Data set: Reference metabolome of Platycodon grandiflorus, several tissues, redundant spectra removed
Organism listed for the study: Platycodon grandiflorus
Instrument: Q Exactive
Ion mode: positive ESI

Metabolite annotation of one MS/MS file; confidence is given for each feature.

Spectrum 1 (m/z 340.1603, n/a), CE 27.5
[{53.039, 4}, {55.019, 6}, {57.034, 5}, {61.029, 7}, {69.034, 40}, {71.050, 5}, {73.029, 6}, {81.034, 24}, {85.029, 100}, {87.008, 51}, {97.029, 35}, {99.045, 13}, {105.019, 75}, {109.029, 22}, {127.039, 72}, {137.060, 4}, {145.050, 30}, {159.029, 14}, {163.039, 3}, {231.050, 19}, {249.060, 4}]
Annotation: Likely formula C13H22O9 ([M+NH4]+, ion C13H26NO9+). (p = 0.99).
Peak assignments: 53.039: C4H5+ | 55.019: C3H3O+ | 57.034: C3H5O+ | 61.029: C2H5O2+ | 69.034: C4H5O+ | 71.050: C4H7O+ | 73.029: C3H5O2+ | 81.034: C5H5O+ | 85.029: C4H5O2+ | 87.008: C3H3O3+ | 97.029: C5H5O2+ | 99.045: C5H7O2+ | 105.019: C3H5O4+ | 109.029: C6H5O2+ | 127.039: C6H7O3+ | 137.060: C8H9O2+ | 145.050: C6H9O4+ | 159.029: C6H7O5+
Chance of each structure for C13H22O9 [M+NH4]+: CCCCOC1OC(COC(=O)CC(=O)O)C(O)C(O)C1O (in silico): 11% | CC(C)COC1OC(COC(=O)CC(=O)O)C(O)C(O)C1O (in silico): 3% | other: 86%

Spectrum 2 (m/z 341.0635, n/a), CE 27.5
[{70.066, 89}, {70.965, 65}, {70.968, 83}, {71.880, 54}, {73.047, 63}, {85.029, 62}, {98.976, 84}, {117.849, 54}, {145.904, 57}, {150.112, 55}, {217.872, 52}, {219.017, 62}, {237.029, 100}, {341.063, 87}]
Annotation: No confident match or formula.

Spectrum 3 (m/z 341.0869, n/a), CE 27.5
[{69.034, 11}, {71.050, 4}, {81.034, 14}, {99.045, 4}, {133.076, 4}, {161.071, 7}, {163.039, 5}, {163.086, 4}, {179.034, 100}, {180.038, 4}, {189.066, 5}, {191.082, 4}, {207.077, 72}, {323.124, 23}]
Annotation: Likely formula C15H16O9 ([M+H]+, ion C15H17O9+). (p = 0.94).
Peak assignments: 69.034: C4H5O+ | 71.050: C4H7O+ | 81.034: C5H5O+ | 99.045: C5H7O2+ | 163.039: C9H7O3+ | 179.034: C9H7O4+

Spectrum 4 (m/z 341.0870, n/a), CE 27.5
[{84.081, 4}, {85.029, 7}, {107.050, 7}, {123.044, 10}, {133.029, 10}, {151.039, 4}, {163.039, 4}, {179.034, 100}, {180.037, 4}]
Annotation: C15H16O9, seen as [M+H]+. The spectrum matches Esculin, O=c1ccc2cc(OC3OC(CO)C(O)C(O)C3O)c(O)cc2o1 (MSI level 2). Could also be Daphnin (O=c1ccc2ccc(OC3OC(CO)C(O)C(O)C3O)c(O)c2o1). Class: Coumarins and derivatives.
Peak assignments: 85.029: C4H5O2+ | 123.044: C7H7O2+ | 133.029: C8H5O2+ | 151.039: C8H7O3+ | 179.034: C9H7O4+

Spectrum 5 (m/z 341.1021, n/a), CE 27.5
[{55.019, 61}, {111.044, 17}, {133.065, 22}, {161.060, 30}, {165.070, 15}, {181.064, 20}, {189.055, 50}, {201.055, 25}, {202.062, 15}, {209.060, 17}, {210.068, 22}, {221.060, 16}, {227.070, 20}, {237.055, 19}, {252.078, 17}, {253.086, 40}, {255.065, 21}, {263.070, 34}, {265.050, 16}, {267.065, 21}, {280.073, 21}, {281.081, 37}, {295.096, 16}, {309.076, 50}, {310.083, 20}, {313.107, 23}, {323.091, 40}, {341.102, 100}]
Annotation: Composition C19H17O6+; not identified further. (p = 1.00).
Peak assignments: 55.019: C3H3O+ | 111.044: C6H7O2+ | 133.065: C9H9O+ | 161.060: C10H9O2+ | 165.070: C13H9+ | 181.064: C13H9O+ | 189.055: C11H9O3+ | 201.055: C12H9O3+ | 209.060: C14H9O2+ | 210.068: C14H10O2+• | 221.060: C15H9O2+ | 227.070: C14H11O3+ | 237.055: C15H9O3+ | 252.078: C16H12O3+• | 253.086: C16H13O3+ (loss of C3H4O3) | 255.065: C15H11O4+ (loss of C4H6O2) | 263.070: C17H11O3+ (loss of C2H6O3) | 265.050: C16H9O4+ (loss of C3H8O2) | 267.065: C16H11O4+ (loss of C3H6O2) | 280.073: C17H12O4+• | 281.081: C17H13O4+ (loss of C2H4O2) | 295.096: C18H15O4+ (loss of CH2O2) | 309.076: C18H13O5+ (loss of CH4O) | 323.091: C19H15O5+ (loss of H2O) | 341.102: precursor
